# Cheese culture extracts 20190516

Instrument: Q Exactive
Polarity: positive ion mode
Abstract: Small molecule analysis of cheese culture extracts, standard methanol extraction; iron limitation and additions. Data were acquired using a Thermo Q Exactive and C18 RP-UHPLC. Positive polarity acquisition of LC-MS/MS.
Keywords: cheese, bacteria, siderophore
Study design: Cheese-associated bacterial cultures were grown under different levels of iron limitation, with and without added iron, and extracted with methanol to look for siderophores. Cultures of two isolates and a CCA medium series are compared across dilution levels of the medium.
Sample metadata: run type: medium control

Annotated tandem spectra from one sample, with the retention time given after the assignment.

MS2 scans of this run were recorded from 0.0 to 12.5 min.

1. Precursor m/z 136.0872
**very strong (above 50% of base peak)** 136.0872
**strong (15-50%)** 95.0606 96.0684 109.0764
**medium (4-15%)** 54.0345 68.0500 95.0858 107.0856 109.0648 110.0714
Composition C7H10N3+; not identified further. Confidence 1.00. RT 589 s.

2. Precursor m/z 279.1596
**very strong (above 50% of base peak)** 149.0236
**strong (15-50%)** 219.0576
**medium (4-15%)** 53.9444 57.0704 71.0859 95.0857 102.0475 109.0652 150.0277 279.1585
Likely formula C16H22O4 ([M+H]+, ion C16H23O4+). Likely class: Benzene and substituted derivatives. Confidence 0.95. RT 682 s.
Ranked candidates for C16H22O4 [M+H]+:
  Diisobutyl phthalate, CC(C)COC(=O)c1ccccc1C(=O)OCC(C)C: 30%
  Dibutyl phthalate, CCCCOC(=O)c1ccccc1C(=O)OCCCC: 14%
  MEHP, CCCCC(CC)COC(=O)c1ccccc1C(=O)O: 9%
  Octyl hydrogen phthalate, CCCCCCCCOC(=O)c1ccccc1C(=O)O: 8%
  2-Methyl butyl propyl phthalate, CCCOC(=O)c1ccccc1C(=O)OCC(C)CC: 3%
  none of these: 36%

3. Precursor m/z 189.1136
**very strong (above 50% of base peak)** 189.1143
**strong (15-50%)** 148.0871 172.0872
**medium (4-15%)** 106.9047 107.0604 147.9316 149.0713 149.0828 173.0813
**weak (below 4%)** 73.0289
Peaks explained: 172.0872 C10H10N3+, 149.0828 C7H9N4+, 148.0871 C8H10N3+, 107.0604 C6H7N2+. Composition C10H13N4+; not identified further. Confidence 0.93. RT 710 s.

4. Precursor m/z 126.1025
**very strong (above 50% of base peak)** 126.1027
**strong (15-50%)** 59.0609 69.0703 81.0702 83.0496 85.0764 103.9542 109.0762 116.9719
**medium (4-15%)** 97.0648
Main product ions: 85.0764 C4H9N2+, 59.0609 C2H7N2+. Composition C6H12N3+; not identified further. Confidence 0.97. RT 647 s.

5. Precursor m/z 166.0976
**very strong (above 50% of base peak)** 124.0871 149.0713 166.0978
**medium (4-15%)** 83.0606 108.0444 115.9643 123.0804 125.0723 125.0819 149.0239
Peaks explained: 149.0713 C8H9N2O+, 124.0871 C6H10N3+, 108.0444 C6H6NO+, 83.0606 C4H7N2+. Likely formula C8H11N3O ([M+H]+, ion C8H12N3O+). Confidence 0.78. RT 706 s.

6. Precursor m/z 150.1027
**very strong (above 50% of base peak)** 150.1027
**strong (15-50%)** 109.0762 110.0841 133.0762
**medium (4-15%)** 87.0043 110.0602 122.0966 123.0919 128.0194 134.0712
Composition C8H12N3+; not identified further. Confidence 1.00. RT 710 s.

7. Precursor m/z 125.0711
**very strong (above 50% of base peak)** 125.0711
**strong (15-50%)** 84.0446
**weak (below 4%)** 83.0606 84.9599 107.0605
Main product ions: 107.0605 C6H7N2+, 84.0446 C4H6NO+, 83.0606 C4H7N2+. Composition C6H9N2O+; not identified further. Confidence 1.00. RT 708 s.

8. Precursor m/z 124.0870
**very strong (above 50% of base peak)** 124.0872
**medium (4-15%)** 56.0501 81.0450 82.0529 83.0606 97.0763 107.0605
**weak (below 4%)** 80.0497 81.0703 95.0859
Peaks explained: 107.0605 C6H7N2+, 97.0763 C5H9N2+, 83.0606 C4H7N2+, 81.0450 C4H5N2+, 80.0497 C5H6N+, 56.0501 C3H6N+. Composition C6H10N3+; not identified further. Confidence 1.00. RT 583 s.

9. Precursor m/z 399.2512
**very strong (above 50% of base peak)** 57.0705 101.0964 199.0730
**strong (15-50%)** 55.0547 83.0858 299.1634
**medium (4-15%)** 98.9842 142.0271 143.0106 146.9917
[M+H]+ of C18H39O7P: Tri(butoxyethyl)phosphate, CCCCOCCOP(=O)(OCCOCCCC)OCCOCCCC, or an isomer much like it. Likely class: Organic phosphoric acids and derivatives. Confidence 0.96. RT 598 s.
Ranked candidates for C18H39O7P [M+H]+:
  Tri(butoxyethyl)phosphate, CCCCOCCOP(=O)(OCCOCCCC)OCCOCCCC: 48%
  none of these: 52%

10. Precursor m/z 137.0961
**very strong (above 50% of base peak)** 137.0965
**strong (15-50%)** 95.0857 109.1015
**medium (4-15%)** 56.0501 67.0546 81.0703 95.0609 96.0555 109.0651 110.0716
Composition C9H13O+; not identified further. Confidence 1.00. RT 649 s.

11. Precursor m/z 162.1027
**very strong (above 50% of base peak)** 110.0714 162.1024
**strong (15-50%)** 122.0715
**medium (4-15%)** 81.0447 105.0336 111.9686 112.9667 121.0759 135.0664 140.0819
Fragments: 122.0715 C6H8N3+, 121.0759 C7H9N2+, 110.0714 C5H8N3+. Likely formula C9H11N3 ([M+H]+, ion C9H12N3+). Confidence 0.93. RT 707 s.

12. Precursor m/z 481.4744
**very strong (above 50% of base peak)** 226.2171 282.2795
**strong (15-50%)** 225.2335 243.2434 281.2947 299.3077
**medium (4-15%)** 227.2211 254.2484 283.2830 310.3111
Likely formula C30H60N2O2 ([M+H]+, ion C30H61N2O2+). Confidence 0.97. RT 585 s.
Ranked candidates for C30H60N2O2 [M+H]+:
  CCCCCCCCCCCCCCCC(=O)NCCNC(=O)CCCCCCCCCCC (in silico): 18%
  none of these: 82%

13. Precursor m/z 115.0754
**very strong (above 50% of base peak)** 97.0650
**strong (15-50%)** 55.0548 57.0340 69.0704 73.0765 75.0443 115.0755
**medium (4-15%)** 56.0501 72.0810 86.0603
Likely formula C6H10O2 ([M+H]+, ion C6H11O2+). Confidence 0.94. RT 580 s.
Ranked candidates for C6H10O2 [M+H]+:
  Hexane-2,5-dione, CC(=O)CCC(C)=O: 18%
  4-hydroxyhex-4-en-2-one, CC=C(O)CC(C)=O: 8%
  1-prop-1-en-2-yloxypropan-2-one, C=C(C)OCC(C)=O: 4%
  none of these: 70%

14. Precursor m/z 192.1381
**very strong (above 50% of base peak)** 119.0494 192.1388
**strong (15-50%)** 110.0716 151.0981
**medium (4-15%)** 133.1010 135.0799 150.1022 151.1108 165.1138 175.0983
Assigned ions: 135.0799 C9H11O+, 133.1010 C10H13+, 119.0494 C8H7O+. Composition C12H18NO+; not identified further. Likely class: Benzene and substituted derivatives. Confidence 1.00. RT 585 s.

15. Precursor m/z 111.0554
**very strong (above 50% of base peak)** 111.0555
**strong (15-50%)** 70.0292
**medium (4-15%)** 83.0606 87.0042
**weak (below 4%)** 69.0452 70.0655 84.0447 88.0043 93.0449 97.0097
Composition C5H7N2O+; not identified further. Confidence 1.00. RT 707 s.

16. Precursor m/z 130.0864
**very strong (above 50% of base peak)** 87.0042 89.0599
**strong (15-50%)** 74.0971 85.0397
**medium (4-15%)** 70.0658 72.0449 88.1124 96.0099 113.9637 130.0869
Assigned ions: 89.0599 C4H9O2+, 74.0971 C4H12N+, 70.0658 C4H8N+. Composition C6H12NO2+; not identified further. Confidence 0.99. RT 706 s.

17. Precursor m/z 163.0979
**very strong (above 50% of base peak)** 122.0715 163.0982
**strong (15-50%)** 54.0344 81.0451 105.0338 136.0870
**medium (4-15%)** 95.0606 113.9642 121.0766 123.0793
Composition C8H11N4+; not identified further. Confidence 1.00. RT 584 s.
